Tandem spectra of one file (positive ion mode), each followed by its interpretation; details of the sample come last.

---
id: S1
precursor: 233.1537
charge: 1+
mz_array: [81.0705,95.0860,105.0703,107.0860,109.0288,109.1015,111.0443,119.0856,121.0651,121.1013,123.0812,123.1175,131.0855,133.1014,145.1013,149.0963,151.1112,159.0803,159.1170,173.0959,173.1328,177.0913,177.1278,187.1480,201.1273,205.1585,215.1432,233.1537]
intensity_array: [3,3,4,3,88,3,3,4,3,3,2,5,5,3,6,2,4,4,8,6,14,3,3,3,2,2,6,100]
label: [null,null,"C8H9+",null,"C6H5O2+",null,null,"C9H11+",null,null,null,"C9H15+","C10H11+",null,"C11H13+ loss of C4H8O2",null,null,null,"C12H15+ loss of C3H6O2","C12H13O+ loss of C3H8O","C13H17+ loss of C2H4O2",null,null,null,null,null,"C15H19O+ loss of H2O","C15H21O2+ precursor"]
Assignment: Ion formula C15H21O2+; adduct and structure open. Confidence 1.00. Retention time: 628 s.

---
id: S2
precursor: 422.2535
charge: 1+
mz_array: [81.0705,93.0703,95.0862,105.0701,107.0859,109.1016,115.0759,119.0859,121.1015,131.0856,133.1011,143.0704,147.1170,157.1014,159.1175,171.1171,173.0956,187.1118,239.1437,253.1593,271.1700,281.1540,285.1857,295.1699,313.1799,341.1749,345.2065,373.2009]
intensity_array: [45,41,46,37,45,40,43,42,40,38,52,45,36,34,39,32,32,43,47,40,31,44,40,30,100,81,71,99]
label: ["C6H9+","C7H9+","C7H11+","C8H9+","C8H11+","C8H13+","C6H11O2+","C9H11+","C9H13+","C10H11+","C10H13+","C7H11O3+","C11H15+","C12H13+","C12H15+","C13H15+",null,"C13H15O+",null,null,"C18H23O2+",null,"C19H25O2+","C20H23O2+","C20H25O3+","C21H25O4+ loss of C2H11NO2","C21H29O4+ loss of C2H7NO2",null]
Assignment: Ion C23H36NO6+, likely [M+NH4]+ of C23H32O6; structure open. Confidence 0.94. Retention time: 629 s.

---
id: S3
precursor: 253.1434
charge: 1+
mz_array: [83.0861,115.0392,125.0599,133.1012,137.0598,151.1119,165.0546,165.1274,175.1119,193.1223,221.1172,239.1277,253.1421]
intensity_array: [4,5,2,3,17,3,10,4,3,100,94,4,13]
label: ["C6H11+","C5H7O3+",null,null,"C8H9O2+",null,"C9H9O3+ loss of C5H12O",null,null,"C12H17O2+ loss of C2H4O2","C13H17O3+ loss of CH4O",null,"C14H21O4+ precursor"]
Assignment: Ion C14H21O4+, likely [M+H]+ of C14H20O4; structure open. Confidence 0.98. Retention time: 631 s.
Structure candidates for C14H20O4 [M+H]+, most likely first: COC(=O)CCC(=O)C1=C(C)C(=O)CCC1(C)C (in silico) (0.09); COC(=O)C1(C)CC2C(=O)CC1(C)C(=O)C2(C)C (0.07); not listed (0.84)

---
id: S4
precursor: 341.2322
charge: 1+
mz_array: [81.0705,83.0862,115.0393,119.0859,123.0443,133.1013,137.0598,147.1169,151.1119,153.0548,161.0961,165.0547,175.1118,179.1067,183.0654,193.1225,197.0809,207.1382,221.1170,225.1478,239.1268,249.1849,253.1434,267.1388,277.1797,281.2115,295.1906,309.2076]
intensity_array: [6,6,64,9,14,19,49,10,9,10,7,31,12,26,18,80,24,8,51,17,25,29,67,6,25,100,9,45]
label: ["C6H9+","C6H11+","C5H7O3+","C9H11+","C7H7O2+","C10H13+","C8H9O2+","C11H15+","C10H15O+","C8H9O3+","C11H13O+","C9H9O3+","C12H15O+","C11H15O2+","C9H11O4+","C12H17O2+","C10H13O4+","C13H19O2+",null,null,null,"C16H25O2+ loss of C3H8O3","C14H21O4+ loss of C5H12O",null,"C17H25O3+ loss of C2H8O2","C17H29O3+ loss of C2H4O2","C17H27O4+ loss of C2H6O","C18H29O4+ loss of CH4O"]
Assignment: Ion C19H33O5+, likely [M+H]+ of C19H32O5; structure open. Confidence 0.90. Retention time: 634 s.

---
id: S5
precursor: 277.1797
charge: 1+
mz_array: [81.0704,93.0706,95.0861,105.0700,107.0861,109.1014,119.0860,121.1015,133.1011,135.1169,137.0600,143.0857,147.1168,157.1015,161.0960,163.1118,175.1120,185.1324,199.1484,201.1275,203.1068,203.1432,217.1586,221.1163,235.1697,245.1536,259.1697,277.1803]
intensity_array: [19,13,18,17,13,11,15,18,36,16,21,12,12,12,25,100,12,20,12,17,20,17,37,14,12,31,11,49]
label: ["C6H9+","C7H9+","C7H11+","C8H9+","C8H11+","C8H13+","C9H11+","C9H13+","C10H13+","C10H15+","C8H9O2+","C11H11+","C11H15+","C12H13+","C11H13O+","C11H15O+","C12H15O+","C14H17+ loss of C3H8O3","C15H19+ loss of C2H6O3","C14H17O+ loss of C3H8O2","C13H15O2+ loss of C4H10O","C14H19O+ loss of C3H6O2","C15H21O+ loss of C2H4O2",null,"C15H23O2+ loss of C2H2O","C16H21O2+ loss of CH4O","C17H23O2+ loss of H2O","C17H25O3+ precursor"]
Assignment: Ion formula C17H25O3+; adduct and structure open. Confidence 1.00. Retention time: 634 s.

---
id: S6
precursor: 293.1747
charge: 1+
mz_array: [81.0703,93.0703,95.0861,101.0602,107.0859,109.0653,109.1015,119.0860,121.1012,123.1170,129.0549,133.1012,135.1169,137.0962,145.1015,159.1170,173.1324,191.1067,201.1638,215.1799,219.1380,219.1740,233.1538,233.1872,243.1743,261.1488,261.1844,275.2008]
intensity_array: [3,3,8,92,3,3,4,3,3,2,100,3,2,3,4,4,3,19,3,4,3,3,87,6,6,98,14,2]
label: [null,null,"C7H11+","C5H9O2+",null,null,"C8H13+",null,null,null,"C6H9O3+",null,null,null,null,null,null,"C12H15O2+",null,"C16H23+ loss of CH2O4",null,null,"C15H21O2+ loss of C2H4O2",null,null,"C16H21O3+ loss of CH4O",null,null]
Assignment: Ion C17H25O4+, likely [M+H]+ of C17H24O4; structure open. Confidence 0.99. Retention time: 636 s.
Structure candidates for C17H24O4 [M+H]+, most likely first: COC(=O)CCCC(=O)c1cc(C(C)C)c(OC)cc1C (0.11); methyl 5-(4-ethoxy-2,3,6-trimethylphenyl)-5-oxopentanoate, CCOc1cc(C)c(C(=O)CCCC(=O)OC)c(C)c1C (0.06); not listed (0.83)

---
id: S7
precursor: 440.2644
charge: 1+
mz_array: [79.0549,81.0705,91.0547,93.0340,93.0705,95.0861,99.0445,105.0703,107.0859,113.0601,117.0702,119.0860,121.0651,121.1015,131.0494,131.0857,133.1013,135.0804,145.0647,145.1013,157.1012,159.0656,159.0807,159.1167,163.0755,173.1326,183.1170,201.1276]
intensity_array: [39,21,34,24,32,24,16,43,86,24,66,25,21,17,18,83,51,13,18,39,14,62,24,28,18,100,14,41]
label: ["C6H7+","C6H9+","C7H7+","C6H5O+","C7H9+","C7H11+","C5H7O2+","C8H9+","C8H11+","C6H9O2+","C9H9+","C9H11+","C8H9O+","C9H13+","C9H7O+","C10H11+","C10H13+","C9H11O+","C10H9O+","C11H13+","C12H13+","C7H11O4+","C11H11O+","C12H15+","C10H11O2+","C13H17+","C14H15+","C14H17O+"]
Assignment: Ion C23H38NO7+, likely [M+NH4]+ of C23H34O7; structure open. Confidence 0.99. Retention time: 637 s.

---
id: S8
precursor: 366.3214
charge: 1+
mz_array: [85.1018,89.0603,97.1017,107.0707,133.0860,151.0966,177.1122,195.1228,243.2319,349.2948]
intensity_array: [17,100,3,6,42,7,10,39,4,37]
label: ["C6H13+",null,null,"C4H11O3+",null,"C6H15O4+",null,"C8H19O5+",null,null]
Assignment: Ion C19H44NO5+, likely [M+NH4]+ of C19H40O5; structure open. Likely class: Organooxygen compounds. Confidence 0.99. Retention time: 638 s.
Structure candidates for C19H40O5 [M+NH4]+, most likely first: 2-[2-[2-(2-undecoxyethoxy)ethoxy]ethoxy]ethanol, CCCCCCCCCCCOCCOCCOCCOCCO (0.49); not listed (0.51)

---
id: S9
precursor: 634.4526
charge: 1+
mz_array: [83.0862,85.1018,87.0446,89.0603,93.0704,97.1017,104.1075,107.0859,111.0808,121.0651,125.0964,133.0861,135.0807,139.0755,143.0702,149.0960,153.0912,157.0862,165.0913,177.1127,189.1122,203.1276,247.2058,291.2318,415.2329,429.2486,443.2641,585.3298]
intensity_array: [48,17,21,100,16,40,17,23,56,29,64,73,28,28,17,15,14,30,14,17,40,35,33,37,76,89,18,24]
label: ["C6H11+","C6H13+","C4H7O2+","C4H9O2+","C7H9+","C7H13+",null,"C8H11+","C7H11O+","C8H9O+","C8H13O+","C6H13O3+","C9H11O+","C8H11O2+","C7H11O3+","C10H13O+","C9H13O2+","C8H13O3+","C10H13O2+","C8H17O4+","C9H17O4+","C10H19O4+","C17H27O+",null,null,null,null,null]
Assignment: [M+NH4]+ of C33H60O10: Nonoxynol-9, CCCCCCCCCc1ccc(OCCOCCOCCOCCOCCOCCOCCOCCOCCO)cc1, or an isomer much like it. Confidence 0.92. Retention time: 639 s.

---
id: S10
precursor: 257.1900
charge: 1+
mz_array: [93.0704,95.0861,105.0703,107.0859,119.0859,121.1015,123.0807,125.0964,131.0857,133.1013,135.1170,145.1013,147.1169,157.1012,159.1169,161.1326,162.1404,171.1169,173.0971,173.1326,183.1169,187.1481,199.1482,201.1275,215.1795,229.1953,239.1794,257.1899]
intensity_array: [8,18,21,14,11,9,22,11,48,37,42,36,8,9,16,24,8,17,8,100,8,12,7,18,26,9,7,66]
label: ["C7H9+","C7H11+","C8H9+","C8H11+","C9H11+","C9H13+","C8H11O+","C8H13O+","C10H11+","C10H13+","C10H15+","C11H13+","C11H15+","C12H13+","C12H15+ loss of C6H10O","C12H17+ loss of C6H8O",null,"C13H15+ loss of C5H10O","C12H13O+ loss of C6H12","C13H17+ loss of C5H8O","C14H15+ loss of C4H10O","C14H19+ loss of C4H6O","C15H19+ loss of C3H6O","C14H17O+ loss of C4H8","C16H23+ loss of C2H2O","C17H25+ loss of CO","C18H23+ loss of H2O","C18H25O+ precursor"]
Assignment: Ion formula C18H25O+; adduct and structure open. Confidence 1.00. Retention time: 640 s.

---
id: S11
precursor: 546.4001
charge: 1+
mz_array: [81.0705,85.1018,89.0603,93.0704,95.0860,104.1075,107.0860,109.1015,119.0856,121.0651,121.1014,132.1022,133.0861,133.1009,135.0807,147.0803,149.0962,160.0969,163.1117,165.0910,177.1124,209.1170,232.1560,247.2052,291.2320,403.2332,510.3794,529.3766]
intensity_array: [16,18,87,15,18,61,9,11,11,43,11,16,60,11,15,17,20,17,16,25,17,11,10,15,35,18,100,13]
label: ["C6H9+","C6H13+",null,"C7H9+","C7H11+",null,"C8H11+","C8H13+","C9H11+","C8H9O+","C9H13+",null,null,"C10H13+","C9H11O+","C10H11O+","C10H13O+","C7H14NO3+","C11H15O+","C10H13O2+",null,"C12H17O3+","C11H22NO4+",null,"C19H31O2+","C20H35O8+","C29H52NO6+ loss of 2 H2O","C29H53O8+ loss of NH3"]
Assignment: Ion formula C29H56NO8+; adduct and structure open. Confidence 1.00. Retention time: 641 s.

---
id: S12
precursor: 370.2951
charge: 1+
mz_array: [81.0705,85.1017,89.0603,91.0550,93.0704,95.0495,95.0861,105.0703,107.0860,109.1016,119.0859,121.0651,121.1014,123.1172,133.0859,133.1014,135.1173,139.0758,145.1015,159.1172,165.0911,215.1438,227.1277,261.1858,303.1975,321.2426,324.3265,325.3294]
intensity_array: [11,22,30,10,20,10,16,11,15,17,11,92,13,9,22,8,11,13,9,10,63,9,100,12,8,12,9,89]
label: ["C6H9+","C6H13+",null,"C7H7+","C7H9+","C6H7O+","C7H11+","C8H9+","C8H11+","C8H13+","C9H11+","C8H9O+","C9H13+","C9H15+",null,"C10H13+","C10H15+","C8H11O2+","C11H13+","C12H15+","C10H13O2+",null,"C12H19O4+",null,null,"C20H33O3+ loss of CH7NO",null,null]
Assignment: Ion C21H40NO4+, likely [M+NH4]+ of C21H36O4; structure open. Confidence 0.92. Retention time: 643 s.

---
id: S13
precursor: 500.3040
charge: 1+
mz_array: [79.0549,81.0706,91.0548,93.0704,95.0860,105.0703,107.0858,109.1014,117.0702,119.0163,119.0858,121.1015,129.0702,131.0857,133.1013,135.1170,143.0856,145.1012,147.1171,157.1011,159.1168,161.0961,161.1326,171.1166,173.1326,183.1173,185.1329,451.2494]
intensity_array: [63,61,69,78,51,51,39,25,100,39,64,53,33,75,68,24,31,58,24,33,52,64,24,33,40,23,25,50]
label: ["C6H7+","C6H9+","C7H7+","C7H9+","C7H11+","C8H9+","C8H11+","C8H13+","C9H9+","C4H7O2S+","C9H11+","C9H13+","C10H9+","C10H11+","C10H13+","C10H15+","C11H11+","C11H13+","C11H15+","C12H13+","C12H15+","C11H13O+","C12H17+","C13H15+","C13H17+","C14H15+","C14H17+",null]
Assignment: Ion C26H46NO6S+, likely [M+NH4]+ of C26H42O6S; structure open. Confidence 0.91. Retention time: 647 s.

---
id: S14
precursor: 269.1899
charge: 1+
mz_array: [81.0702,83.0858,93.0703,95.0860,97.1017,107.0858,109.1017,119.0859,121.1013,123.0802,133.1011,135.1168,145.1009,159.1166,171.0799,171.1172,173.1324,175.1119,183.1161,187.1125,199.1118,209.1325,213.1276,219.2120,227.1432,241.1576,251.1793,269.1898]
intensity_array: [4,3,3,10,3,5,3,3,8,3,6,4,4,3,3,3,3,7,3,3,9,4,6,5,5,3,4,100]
label: ["C6H9+","C6H11+","C7H9+","C7H11+","C7H13+","C8H11+","C8H13+","C9H11+","C9H13+","C8H11O+","C10H13+","C10H15+","C11H13+","C12H15+",null,"C13H15+ loss of C6H10O","C13H17+ loss of C6H8O","C12H15O+ loss of C7H10",null,"C13H15O+ loss of C6H10","C14H15O+ loss of C5H10","C16H17+ loss of C3H8O","C15H17O+ loss of C4H8",null,"C16H19O+ loss of C3H6",null,"C19H23+ loss of H2O","C19H25O+ precursor"]
Assignment: Ion formula C19H25O+; adduct and structure open. Confidence 1.00. Retention time: 650 s.

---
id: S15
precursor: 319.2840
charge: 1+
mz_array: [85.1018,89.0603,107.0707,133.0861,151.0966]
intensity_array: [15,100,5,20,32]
label: ["C6H13+",null,"C4H11O3+",null,"C6H15O4+"]
Assignment: Triethylene Glycol Monododecyl Ether, C18H38O4, [M+H]+, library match (level 2). SMILES CCCCCCCCCCCCOCCOCCOCCO The spectrum does not place double bonds or branches. Retention time: 653 s.

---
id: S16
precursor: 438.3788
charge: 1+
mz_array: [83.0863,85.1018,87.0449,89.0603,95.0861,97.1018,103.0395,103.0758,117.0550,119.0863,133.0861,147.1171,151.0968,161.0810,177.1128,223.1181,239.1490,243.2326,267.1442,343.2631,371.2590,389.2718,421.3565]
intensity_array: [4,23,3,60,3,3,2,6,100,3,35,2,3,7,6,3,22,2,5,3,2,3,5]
label: [null,"C6H13+",null,null,null,null,null,"C5H11O2+","C5H9O3+",null,null,null,null,"C7H13O4+",null,null,"C10H23O6+",null,null,null,null,null,null]
Assignment: Ion C23H52NO6+, likely [M+NH4]+ of C23H48O6; structure open. Confidence 0.96. Retention time: 655 s.
Structure candidates for C23H48O6 [M+NH4]+, most likely first: 2-[2-[2-[2-(2-tridecoxyethoxy)ethoxy]ethoxy]ethoxy]ethanol, CCCCCCCCCCCCCOCCOCCOCCOCCOCCO (0.30); not listed (0.70)

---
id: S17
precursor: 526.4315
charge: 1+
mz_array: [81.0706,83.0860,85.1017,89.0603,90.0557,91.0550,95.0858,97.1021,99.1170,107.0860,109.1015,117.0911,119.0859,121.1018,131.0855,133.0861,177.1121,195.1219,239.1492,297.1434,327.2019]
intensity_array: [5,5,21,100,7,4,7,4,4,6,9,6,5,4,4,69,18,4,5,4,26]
label: ["C6H9+","C6H11+","C6H13+",null,null,null,"C7H11+","C7H13+","C7H15+","C8H11+","C8H13+","C6H13O2+","C9H11+","C9H13+","C10H11+",null,null,null,"C10H23O6+",null,"C14H31O8+"]
Assignment: Ion C27H60NO8+, likely [M+NH4]+ of C27H56O8; structure open. Confidence 0.95. Retention time: 660 s.
Structure candidates for C27H56O8 [M+NH4]+, most likely first: CCCCCCCCCCCCCOCCOCCOCCOCCOCCOCCOCCO (0.19); CCCCCCCCCCCC(C)OCCOCCOCCOCCOCCOCCOCCO (in silico) (0.10); not listed (0.71)

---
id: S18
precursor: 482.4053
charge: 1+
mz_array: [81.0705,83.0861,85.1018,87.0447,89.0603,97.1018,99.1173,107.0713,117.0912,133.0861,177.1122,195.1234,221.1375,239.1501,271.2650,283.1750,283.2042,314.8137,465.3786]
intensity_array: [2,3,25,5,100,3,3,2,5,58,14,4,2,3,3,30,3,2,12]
label: [null,null,"C6H13+","C4H7O2+",null,null,null,null,"C6H13O2+",null,null,"C8H19O5+",null,null,null,null,null,null,null]
Assignment: Ion C25H56NO7+, likely [M+NH4]+ of C25H52O7; structure open. Confidence 0.99. Retention time: 660 s.
Structure candidates for C25H52O7 [M+NH4]+, most likely first: CCCCCCCCCCCCCOCCOCCOCCOCCOCCOCCO (0.30); CC(C)CCCCCCCCCCOCCOCCOCCOCCOCCOCCO (0.09); not listed (0.61)

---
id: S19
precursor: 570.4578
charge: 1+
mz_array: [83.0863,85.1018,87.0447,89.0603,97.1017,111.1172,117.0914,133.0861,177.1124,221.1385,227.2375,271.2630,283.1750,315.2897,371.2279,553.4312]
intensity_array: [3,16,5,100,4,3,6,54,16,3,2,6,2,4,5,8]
label: ["C6H11+","C6H13+","C4H7O2+","C4H9O2+","C7H13+","C8H15+","C6H13O2+","C6H13O3+","C8H17O4+","C10H21O5+","C15H31O+",null,null,null,"C16H35O9+","C29H61O9+ loss of NH3"]
Assignment: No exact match. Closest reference: Polidocanol, CCCCCCCCCCCCOCCOCCOCCOCCOCCOCCOCCOCCOCCO ([M+NH4]+ 600.4681), shifted by -30.0106 (-CH2O). So [M+NH4]+ of C29H60O9. The link is tentative. Retention time: 663 s.

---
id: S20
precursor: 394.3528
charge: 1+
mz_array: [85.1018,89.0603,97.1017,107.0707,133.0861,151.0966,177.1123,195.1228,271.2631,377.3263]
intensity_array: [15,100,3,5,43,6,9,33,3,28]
label: ["C6H13+",null,null,"C4H11O3+",null,"C6H15O4+",null,"C8H19O5+",null,"C21H45O5+ loss of NH3"]
Assignment: Ion C21H48NO5+, likely [M+NH4]+ of C21H44O5; structure open. Likely class: Organooxygen compounds. Confidence 0.95. Retention time: 665 s.
Structure candidates for C21H44O5 [M+NH4]+, most likely first: 2-[2-[2-(2-tridecoxyethoxy)ethoxy]ethoxy]ethanol, CCCCCCCCCCCCCOCCOCCOCCOCCO (0.13); 2-[2-[2-(2-tridecan-7-yloxyethoxy)ethoxy]ethoxy]ethanol, CCCCCCC(CCCCCC)OCCOCCOCCOCCO (0.06); CCCCCCCCCCCC(C)OCCOCCOCCOCCO (in silico) (0.04); not listed (0.77)

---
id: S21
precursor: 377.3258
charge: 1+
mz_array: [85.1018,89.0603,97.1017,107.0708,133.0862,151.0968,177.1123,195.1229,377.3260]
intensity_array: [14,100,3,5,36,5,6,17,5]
label: ["C6H13+",null,null,"C4H11O3+",null,"C6H15O4+",null,"C8H19O5+","C21H45O5+ precursor"]
Assignment: Ion formula C21H45O5+; adduct and structure open. Confidence 1.00. Retention time: 665 s.

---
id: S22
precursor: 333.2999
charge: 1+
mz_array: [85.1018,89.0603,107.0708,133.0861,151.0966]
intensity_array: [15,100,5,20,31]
label: ["C6H13+",null,"C4H11O3+",null,"C6H15O4+"]
Assignment: Ion formula C19H41O4+; adduct and structure open. Confidence 1.00. Retention time: 667 s.

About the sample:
Source given for the study: environmental samples
Mass spectrometer: Q Exactive
Extract: solid-phase extraction, PPL cartridge
Material: seawater dissolved organic matter
Setting: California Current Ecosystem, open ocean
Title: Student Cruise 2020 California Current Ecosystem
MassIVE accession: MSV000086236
